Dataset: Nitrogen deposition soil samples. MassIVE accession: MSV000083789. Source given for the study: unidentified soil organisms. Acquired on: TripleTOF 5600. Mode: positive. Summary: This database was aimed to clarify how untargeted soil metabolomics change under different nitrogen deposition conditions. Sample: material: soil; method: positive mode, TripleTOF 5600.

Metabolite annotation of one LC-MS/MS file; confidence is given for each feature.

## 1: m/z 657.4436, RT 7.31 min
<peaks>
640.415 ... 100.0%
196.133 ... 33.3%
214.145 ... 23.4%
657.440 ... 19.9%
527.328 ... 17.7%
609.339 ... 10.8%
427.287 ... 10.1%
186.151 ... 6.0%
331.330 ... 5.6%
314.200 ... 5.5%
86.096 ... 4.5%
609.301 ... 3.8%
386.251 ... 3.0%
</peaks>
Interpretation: Formula C33H57N3O9, ion [M+NH4]+. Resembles Enniatin B (CC(C)C1OC(=O)C(C(C)C)N(C)C(=O)C(C(C)C)OC(=O)C(C(C)C)N(C)C(=O)C(C(C)C)OC(=O)C(C(C)C)N(C)C1=O) but not peak for peak; possibly an isomer. (Organic acids and derivatives / Peptidomimetics).
Assigned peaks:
  196.133 = C11H18NO2+
  214.145 = C11H20NO3+
  527.328 = C27H47N2O8+
  640.415 = C33H58N3O9+ (loss of NH3)
  657.440 = precursor

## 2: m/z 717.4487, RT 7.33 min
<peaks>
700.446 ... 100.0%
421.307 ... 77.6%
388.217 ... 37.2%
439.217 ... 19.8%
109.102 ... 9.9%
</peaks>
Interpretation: Not annotated.

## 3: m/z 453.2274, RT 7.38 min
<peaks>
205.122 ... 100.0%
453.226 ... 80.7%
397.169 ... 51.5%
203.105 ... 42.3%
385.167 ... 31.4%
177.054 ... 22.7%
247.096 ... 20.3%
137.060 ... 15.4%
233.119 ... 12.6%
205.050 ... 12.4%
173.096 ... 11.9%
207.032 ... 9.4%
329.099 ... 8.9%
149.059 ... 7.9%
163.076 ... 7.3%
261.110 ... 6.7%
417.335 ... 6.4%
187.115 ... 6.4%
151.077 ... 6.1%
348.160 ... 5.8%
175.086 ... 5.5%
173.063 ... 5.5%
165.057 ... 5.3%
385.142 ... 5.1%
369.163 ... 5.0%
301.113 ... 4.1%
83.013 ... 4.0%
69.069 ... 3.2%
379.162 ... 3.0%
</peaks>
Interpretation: Likely formula C27H32O6 ([M+H]+, ion C27H33O6+). Likely class: Isoflavonoids.
Assigned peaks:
  83.013 = C4H3O2+
  137.060 = C8H9O2+
  149.059 = C9H9O2+
  151.077 = C9H11O2+
  163.076 = C10H11O2+
  173.096 = C12H13O+
  177.054 = C10H9O3+
  203.105 = C13H15O2+
  205.050 = C11H9O4+
  205.122 = C13H17O2+
  233.119 = C14H17O3+
  247.096 = C14H15O4+
  329.099 = C18H17O6+
  385.167 = C22H25O6+ (loss of C5H8)
  397.169 = C23H25O6+ (loss of C4H8)
  453.226 = precursor

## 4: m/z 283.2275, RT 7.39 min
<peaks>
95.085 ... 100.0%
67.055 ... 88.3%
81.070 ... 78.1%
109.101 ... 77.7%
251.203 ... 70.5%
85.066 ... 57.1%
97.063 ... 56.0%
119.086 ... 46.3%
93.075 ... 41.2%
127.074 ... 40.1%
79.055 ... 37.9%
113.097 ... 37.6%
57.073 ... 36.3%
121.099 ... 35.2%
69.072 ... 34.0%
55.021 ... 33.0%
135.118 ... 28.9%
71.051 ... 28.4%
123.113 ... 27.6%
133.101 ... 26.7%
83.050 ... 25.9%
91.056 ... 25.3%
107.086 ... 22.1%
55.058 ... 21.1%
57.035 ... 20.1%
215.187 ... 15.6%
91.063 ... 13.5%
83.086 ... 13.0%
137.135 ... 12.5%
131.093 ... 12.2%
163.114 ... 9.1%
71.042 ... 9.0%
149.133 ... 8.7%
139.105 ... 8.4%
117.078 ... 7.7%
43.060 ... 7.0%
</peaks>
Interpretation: Level 3: related to FA 18:2, with +O -CH2 (+1.9793 Da). 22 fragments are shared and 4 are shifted. Likely C17H30O3, observed as [M+H]+. The link is tentative.
Assigned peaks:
  57.035 = C3H5O+
  67.055 = C5H7+
  79.055 = C6H7+
  81.070 = C6H9+
  83.050 = C5H7O+
  83.086 = C6H11+
  85.066 = C5H9O+
  95.085 = C7H11+
  107.086 = C8H11+
  109.101 = C8H13+
  113.097 = C7H13O+
  119.086 = C9H11+
  127.074 = C7H11O2+
  133.101 = C10H13+
  135.118 = C10H15+
  149.133 = C11H17+

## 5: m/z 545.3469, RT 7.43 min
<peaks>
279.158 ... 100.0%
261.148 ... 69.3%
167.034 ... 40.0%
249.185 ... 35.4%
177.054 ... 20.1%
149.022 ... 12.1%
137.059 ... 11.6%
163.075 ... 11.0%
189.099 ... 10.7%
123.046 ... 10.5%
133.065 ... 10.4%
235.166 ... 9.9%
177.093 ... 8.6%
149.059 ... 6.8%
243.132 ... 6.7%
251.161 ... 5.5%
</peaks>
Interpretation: Ion formula C32H49O7+; adduct and structure open. Likely class: Benzene and substituted derivatives.
Assigned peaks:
  123.046 = C7H7O2+
  133.065 = C9H9O+
  137.059 = C8H9O2+
  149.022 = C8H5O3+
  149.059 = C9H9O2+
  163.075 = C10H11O2+
  167.034 = C8H7O4+
  177.054 = C10H9O3+
  177.093 = C11H13O2+
  249.185 = C16H25O2+
  261.148 = C16H21O3+
  279.158 = C16H23O4+

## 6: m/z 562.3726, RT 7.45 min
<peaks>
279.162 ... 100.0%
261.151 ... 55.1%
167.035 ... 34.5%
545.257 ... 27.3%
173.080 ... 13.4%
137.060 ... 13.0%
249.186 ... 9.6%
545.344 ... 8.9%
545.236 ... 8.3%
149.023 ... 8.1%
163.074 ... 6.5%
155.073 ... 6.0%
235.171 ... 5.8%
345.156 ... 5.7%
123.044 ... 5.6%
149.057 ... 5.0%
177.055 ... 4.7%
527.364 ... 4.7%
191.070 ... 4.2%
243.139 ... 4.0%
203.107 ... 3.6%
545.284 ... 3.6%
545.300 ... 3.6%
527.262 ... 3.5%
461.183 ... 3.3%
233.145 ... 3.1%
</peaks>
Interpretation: Ion formula C32H52NO7+; adduct and structure open. Likely class: Benzene and substituted derivatives.
Assigned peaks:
  123.044 = C7H7O2+
  137.060 = C8H9O2+
  149.023 = C8H5O3+
  163.074 = C10H11O2+
  167.035 = C8H7O4+
  173.080 = C8H13O4+
  177.055 = C10H9O3+
  191.070 = C11H11O3+
  235.171 = C15H23O2+
  249.186 = C16H25O2+
  279.162 = C16H23O4+
  545.344 = C32H49O7+ (loss of NH3)

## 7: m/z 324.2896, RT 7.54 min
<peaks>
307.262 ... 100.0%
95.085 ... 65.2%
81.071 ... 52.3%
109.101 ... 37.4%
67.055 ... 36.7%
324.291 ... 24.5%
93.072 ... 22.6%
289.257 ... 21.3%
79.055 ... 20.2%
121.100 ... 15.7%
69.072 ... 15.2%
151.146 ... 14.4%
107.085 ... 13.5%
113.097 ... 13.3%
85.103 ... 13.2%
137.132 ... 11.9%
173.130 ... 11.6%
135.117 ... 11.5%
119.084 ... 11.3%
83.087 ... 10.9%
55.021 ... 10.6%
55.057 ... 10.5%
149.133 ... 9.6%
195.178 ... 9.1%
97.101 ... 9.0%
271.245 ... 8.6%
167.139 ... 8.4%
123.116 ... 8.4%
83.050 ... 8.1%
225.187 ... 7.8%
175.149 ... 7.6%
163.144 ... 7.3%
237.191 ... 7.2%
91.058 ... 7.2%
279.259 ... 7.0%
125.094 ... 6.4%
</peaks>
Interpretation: Ion formula C20H38NO2+; adduct and structure open.
Assigned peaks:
  67.055 = C5H7+
  69.072 = C5H9+
  79.055 = C6H7+
  81.071 = C6H9+
  83.050 = C5H7O+
  83.087 = C6H11+
  85.103 = C6H13+
  93.072 = C7H9+
  95.085 = C7H11+
  97.101 = C7H13+
  107.085 = C8H11+
  109.101 = C8H13+
  113.097 = C7H13O+
  121.100 = C9H13+
  123.116 = C9H15+
  135.117 = C10H15+
  137.132 = C10H17+
  149.133 = C11H17+
  175.149 = C13H19+
  225.187 = C14H25O2+ (loss of C6H13N)
  271.245 = C20H31+ (loss of 2 H2O + NH3)
  307.262 = C20H35O2+ (loss of NH3)
  324.291 = precursor

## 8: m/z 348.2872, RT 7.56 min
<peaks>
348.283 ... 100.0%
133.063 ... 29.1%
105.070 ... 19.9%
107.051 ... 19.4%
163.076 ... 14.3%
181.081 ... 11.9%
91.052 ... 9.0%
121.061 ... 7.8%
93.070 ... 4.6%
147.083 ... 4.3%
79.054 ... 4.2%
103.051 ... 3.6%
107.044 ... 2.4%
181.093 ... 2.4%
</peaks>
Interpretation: No confident match or formula.

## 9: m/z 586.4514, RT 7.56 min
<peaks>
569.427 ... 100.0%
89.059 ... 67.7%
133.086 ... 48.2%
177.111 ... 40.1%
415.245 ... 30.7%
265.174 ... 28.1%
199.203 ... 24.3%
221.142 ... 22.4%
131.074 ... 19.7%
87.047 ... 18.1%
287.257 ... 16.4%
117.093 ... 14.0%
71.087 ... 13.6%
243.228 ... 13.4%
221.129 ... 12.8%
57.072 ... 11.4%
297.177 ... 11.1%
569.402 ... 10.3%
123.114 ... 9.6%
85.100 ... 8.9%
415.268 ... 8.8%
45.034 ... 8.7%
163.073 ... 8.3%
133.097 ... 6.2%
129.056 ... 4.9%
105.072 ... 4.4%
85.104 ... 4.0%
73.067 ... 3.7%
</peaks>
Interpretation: Ion formula C29H64NO10+; adduct and structure open. Likely class: Organooxygen compounds.
Assigned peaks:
  45.034 = C2H5O+
  57.072 = C4H9+
  71.087 = C5H11+
  85.100 = C6H13+
  89.059 = C4H9O2+
  117.093 = C6H13O2+
  129.056 = C6H9O3+
  133.086 = C6H13O3+
  287.257 = C17H35O3+
  569.427 = C29H61O10+ (loss of NH3)

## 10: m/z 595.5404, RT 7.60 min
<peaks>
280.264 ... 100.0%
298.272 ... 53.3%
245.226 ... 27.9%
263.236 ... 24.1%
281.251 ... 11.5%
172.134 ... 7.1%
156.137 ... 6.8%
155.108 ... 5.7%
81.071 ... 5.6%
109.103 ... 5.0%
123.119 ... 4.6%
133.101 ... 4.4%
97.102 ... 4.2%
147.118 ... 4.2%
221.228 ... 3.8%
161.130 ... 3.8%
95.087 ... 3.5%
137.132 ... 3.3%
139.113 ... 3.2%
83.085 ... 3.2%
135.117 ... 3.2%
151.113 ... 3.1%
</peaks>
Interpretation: Ion formula C36H71N2O4+; adduct and structure open.
Assigned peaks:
  81.071 = C6H9+
  97.102 = C7H13+
  109.103 = C8H13+
  133.101 = C10H13+
  147.118 = C11H15+
  155.108 = C9H15O2+
  156.137 = C9H18NO+
  172.134 = C9H18NO2+
  245.226 = C18H29+
  263.236 = C18H31O+
  280.264 = C18H34NO+
  298.272 = C18H36NO2+

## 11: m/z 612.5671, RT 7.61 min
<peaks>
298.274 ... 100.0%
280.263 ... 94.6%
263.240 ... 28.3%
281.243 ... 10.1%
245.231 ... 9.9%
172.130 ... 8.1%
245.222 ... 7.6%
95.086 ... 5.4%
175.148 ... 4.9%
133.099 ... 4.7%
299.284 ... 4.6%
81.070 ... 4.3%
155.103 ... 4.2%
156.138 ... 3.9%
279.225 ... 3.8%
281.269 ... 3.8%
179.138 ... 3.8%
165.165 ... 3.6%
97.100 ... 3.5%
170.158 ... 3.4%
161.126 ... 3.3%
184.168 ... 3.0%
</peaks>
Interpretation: Ion formula C36H74N3O4+; adduct and structure open. Another ion of the same compound would help confirm this.
Assigned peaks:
  81.070 = C6H9+
  95.086 = C7H11+
  175.148 = C13H19+
  245.222 = C13H29N2O2+
  280.263 = C18H34NO+
  298.274 = C18H36NO2+

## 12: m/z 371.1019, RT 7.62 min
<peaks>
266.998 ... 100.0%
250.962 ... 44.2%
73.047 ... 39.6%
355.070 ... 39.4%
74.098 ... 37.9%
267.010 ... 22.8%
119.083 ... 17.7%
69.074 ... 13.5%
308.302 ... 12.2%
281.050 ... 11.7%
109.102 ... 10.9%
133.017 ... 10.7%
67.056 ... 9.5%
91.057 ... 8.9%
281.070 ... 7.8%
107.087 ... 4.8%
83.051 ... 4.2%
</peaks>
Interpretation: No annotation.

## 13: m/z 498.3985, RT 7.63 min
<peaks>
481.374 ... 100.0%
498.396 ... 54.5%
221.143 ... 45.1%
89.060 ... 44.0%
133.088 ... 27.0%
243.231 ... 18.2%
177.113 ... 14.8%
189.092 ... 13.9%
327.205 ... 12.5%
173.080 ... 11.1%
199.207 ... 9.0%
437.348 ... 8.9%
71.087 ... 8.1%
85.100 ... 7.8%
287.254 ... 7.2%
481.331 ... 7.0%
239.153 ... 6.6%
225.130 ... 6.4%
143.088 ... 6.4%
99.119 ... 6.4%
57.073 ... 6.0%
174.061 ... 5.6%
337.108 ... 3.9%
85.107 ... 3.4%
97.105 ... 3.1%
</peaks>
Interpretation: Ion formula C25H56NO8+; adduct and structure open. Likely class: Organooxygen compounds.
Assigned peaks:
  71.087 = C5H11+
  85.100 = C6H13+
  89.060 = C4H9O2+
  133.088 = C6H13O3+
  173.080 = C8H13O4+
  177.113 = C8H17O4+
  189.092 = C12H13O2+
  199.207 = C13H27O+
  243.231 = C15H31O2+
  327.205 = C14H31O8+
  437.348 = C23H49O7+ (loss of C2H7NO)
  481.374 = C25H53O8+ (loss of NH3)
  498.396 = precursor

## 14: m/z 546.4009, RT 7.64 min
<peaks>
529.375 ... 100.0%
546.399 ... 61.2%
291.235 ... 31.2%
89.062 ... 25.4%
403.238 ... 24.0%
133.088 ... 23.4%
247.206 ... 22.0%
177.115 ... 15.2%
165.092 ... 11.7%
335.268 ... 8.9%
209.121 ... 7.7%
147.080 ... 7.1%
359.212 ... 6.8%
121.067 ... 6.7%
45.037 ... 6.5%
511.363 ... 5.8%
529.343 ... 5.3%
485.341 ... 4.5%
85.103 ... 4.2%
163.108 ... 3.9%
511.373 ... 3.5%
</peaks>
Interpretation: Likely formula C29H52O8 ([M+NH4]+, ion C29H56NO8+). Likely class: Benzene and substituted derivatives.
Assigned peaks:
  85.103 = C6H13+
  147.080 = C10H11O+
  165.092 = C10H13O2+
  247.206 = C17H27O+
  291.235 = C19H31O2+
  511.363 = C29H51O7+ (loss of H2O + NH3)
  529.375 = C29H53O8+ (loss of NH3)
  546.399 = precursor
Possible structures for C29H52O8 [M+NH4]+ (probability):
  CCCCCCC(C)(C)c1ccc(OCCOCCOCCOCCOCCOCCOCCO)cc1 31%
  CCCCCCCCCc1ccc(OCCOCCOCCOCCOCCOCCOCCO)cc1 15%
  CCC(C)CCC(CC)c1ccc(OCCOCCOCCOCCOCCOCCOCCO)cc1 5%
  CC(C)CCCCCCc1ccc(OCCOCCOCCOCCOCCOCCOCCO)cc1 4%
  something else 45%

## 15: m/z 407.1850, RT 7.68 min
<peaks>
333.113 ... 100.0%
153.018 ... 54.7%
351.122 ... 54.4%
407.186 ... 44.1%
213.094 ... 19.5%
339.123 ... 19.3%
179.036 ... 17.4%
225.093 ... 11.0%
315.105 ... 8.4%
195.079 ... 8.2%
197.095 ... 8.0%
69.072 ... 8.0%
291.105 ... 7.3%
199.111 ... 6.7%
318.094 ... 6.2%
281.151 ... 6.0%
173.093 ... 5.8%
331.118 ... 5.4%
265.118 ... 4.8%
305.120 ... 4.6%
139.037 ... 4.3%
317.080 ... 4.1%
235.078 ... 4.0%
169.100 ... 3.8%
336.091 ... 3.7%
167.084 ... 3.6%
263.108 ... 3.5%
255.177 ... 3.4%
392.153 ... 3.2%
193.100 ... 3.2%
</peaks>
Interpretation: Likely formula C25H26O5 ([M+H]+, ion C25H27O5+). Likely class: Flavonoids.
Assigned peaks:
  69.072 = C5H9+
  153.018 = C7H5O4+
  179.036 = C9H7O4+
  195.079 = C14H11O+
  197.095 = C14H13O+
  199.111 = C14H15O+
  225.093 = C15H13O2+
  235.078 = C16H11O2+
  305.120 = C20H17O3+
  333.113 = C21H17O4+ (loss of C4H10O)
  339.123 = C20H19O5+ (loss of C5H8)
  351.122 = C21H19O5+ (loss of C4H8)
  407.186 = precursor
Possible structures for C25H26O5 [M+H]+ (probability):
  Sigmoidin E, CC(C)=CCc1cc(C2CC(=O)c3c(O)cc(O)cc3O2)cc2c1OC(C)(C)C=C2 46%
  something else 54%

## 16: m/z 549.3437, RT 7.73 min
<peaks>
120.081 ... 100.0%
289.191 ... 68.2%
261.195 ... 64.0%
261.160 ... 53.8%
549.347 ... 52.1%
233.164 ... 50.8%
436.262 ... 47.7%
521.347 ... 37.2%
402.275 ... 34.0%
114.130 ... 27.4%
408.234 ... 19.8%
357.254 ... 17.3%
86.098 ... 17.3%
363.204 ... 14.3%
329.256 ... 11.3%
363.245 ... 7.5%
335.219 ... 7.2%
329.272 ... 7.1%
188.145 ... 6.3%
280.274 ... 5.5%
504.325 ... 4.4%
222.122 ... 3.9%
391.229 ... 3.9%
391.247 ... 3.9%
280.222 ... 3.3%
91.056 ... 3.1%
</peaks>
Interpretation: Likely formula C32H44N4O4 ([M+H]+, ion C32H45N4O4+). Likely class: Carboxylic acids and derivatives.
Assigned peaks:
  86.098 = C5H12N+
  120.081 = C8H10N+
  188.145 = C13H18N+
  233.164 = C14H21N2O+
  261.160 = C15H21N2O2+
  280.274 = C17H34N3+
  289.191 = C17H25N2O2+
  329.256 = C16H33N4O3+
  357.254 = C22H33N2O2+
  363.245 = C24H31N2O+
  402.275 = C23H36N3O3+
  408.234 = C29H30NO+
  504.325 = C31H42N3O3+ (loss of CH3NO)
  521.347 = C31H45N4O3+ (loss of CO)
  549.347 = precursor

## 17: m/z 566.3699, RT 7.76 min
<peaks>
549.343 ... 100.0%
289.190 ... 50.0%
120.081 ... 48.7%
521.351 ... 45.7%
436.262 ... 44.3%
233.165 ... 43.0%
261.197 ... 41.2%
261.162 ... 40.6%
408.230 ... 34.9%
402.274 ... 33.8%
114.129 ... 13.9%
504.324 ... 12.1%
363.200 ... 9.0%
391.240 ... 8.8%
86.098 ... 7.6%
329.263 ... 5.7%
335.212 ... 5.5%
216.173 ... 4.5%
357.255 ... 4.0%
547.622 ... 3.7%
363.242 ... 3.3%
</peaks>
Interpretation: Ion formula C32H48N5O4+; adduct and structure open. Likely class: Carboxylic acids and derivatives.
Assigned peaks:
  86.098 = C5H12N+
  114.129 = C7H16N+
  120.081 = C8H10N+
  233.165 = C14H21N2O+
  261.197 = C16H25N2O+
  329.263 = C21H33N2O+
  335.212 = C22H27N2O+
  402.274 = C23H36N3O3+
  504.324 = C31H42N3O3+ (loss of CH6N2O)
  521.351 = C31H45N4O3+ (loss of CH3NO)
  549.343 = C32H45N4O4+ (loss of NH3)

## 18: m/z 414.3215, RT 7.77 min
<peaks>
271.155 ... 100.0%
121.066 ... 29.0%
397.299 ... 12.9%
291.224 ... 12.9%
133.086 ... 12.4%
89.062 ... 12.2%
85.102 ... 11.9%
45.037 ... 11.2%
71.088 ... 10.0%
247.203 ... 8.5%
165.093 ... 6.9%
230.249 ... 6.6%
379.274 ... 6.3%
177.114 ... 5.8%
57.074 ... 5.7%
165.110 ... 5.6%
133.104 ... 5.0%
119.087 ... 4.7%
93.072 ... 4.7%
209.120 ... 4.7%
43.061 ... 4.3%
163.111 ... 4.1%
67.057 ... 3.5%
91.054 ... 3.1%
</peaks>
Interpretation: Likely formula C23H40O5 ([M+NH4]+, ion C23H44NO5+).
Assigned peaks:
  85.102 = C6H13+
  93.072 = C7H9+
  119.087 = C9H11+
  121.066 = C8H9O+
  163.111 = C11H15O+
  165.093 = C10H13O2+
  230.249 = C14H32NO+
  271.155 = C14H23O5+
  397.299 = C23H41O5+ (loss of NH3)
Possible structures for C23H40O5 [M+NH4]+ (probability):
  CCCCCCC(C)(C)c1ccc(OCCOCCOCCOCCO)cc1 30%
  something else 70%
